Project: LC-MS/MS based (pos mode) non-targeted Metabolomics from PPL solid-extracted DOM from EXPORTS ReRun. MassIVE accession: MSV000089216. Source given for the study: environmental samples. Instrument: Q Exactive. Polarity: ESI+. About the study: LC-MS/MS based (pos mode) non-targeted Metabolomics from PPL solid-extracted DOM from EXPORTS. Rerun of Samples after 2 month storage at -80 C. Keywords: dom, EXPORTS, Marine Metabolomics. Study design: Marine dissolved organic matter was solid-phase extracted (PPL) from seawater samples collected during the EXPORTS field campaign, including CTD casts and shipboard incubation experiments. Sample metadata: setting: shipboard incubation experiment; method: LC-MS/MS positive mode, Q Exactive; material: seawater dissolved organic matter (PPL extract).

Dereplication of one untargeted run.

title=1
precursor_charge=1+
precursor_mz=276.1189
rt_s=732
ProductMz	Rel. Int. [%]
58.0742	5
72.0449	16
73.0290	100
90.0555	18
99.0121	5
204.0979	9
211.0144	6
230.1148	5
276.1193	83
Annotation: The ion is C10H18N3O6+.
Peak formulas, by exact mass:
- 276.1193: C10H18N3O6+ (precursor)
- 230.1148: C9H16N3O4+ (loss of CH2O2)
- 204.0979: C7H14N3O4+ (loss of C3H4O2)
- 90.0555: C3H8NO2+ (loss of C7H10N2O4)
- 73.0290: C3H5O2+
- 72.0449: C3H6NO+

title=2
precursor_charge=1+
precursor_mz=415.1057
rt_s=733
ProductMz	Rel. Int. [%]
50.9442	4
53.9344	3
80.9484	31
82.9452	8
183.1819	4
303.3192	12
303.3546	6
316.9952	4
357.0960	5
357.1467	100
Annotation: Not annotated.

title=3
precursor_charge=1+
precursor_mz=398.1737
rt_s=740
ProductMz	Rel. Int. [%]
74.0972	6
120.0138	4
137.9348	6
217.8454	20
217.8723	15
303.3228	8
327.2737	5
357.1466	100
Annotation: Not annotated.

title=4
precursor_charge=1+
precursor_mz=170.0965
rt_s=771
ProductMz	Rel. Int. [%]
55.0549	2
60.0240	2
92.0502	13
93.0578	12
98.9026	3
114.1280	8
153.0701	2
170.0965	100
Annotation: The ion is C12H12N+.
Peak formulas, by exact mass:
- 170.0965: C12H12N+ (precursor)
- 153.0701: C12H9+ (loss of NH3)
- 93.0578: C6H7N+•
- 92.0502: C6H6N+ (loss of C6H6)
- 55.0549: C4H7+ (loss of C8H5N)

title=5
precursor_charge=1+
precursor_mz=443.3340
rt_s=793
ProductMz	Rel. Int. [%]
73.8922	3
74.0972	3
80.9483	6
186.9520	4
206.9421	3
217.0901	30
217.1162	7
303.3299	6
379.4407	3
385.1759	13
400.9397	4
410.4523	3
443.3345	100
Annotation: Unknown.

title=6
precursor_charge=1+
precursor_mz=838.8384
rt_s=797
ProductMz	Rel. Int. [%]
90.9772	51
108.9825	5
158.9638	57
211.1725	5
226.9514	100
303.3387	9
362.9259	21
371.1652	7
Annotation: Not annotated.

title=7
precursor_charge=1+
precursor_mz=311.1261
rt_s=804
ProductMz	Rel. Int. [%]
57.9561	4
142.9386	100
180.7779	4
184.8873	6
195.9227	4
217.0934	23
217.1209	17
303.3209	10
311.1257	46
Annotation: Not annotated.

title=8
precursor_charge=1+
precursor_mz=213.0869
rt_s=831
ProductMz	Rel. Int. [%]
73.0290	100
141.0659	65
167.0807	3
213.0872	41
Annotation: C9H13N2O4+; most likely C9H12N2O4 as [M+H]+. No structure assigned.
Possible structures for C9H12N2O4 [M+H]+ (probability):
- 3-[3-(2-carboxyethyl)imidazol-3-ium-1-yl]propanoic acid, O=C([O-])CC[n+]1ccn(CCC(=O)O)c1 15%
- something else 85%
Peak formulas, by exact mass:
- 213.0872: C9H13N2O4+ (precursor)
- 141.0659: C6H9N2O2+ (loss of C3H4O2)
- 73.0290: C3H5O2+ (loss of C6H8N2O2)

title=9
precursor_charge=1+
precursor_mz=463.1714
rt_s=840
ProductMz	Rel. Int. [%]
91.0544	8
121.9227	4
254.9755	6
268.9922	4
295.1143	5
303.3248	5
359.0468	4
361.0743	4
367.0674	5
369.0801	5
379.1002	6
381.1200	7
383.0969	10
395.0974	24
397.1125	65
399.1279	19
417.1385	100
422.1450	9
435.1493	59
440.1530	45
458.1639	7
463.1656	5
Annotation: No confident match or formula.

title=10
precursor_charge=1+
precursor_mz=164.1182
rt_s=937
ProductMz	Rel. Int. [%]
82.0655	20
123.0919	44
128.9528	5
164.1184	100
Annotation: The ion is C9H14N3+.
Peak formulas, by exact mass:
- 164.1184: C9H14N3+ (precursor)
- 123.0919: C7H11N2+ (loss of C2H3N)
- 82.0655: C5H8N+ (loss of C4H6N2)
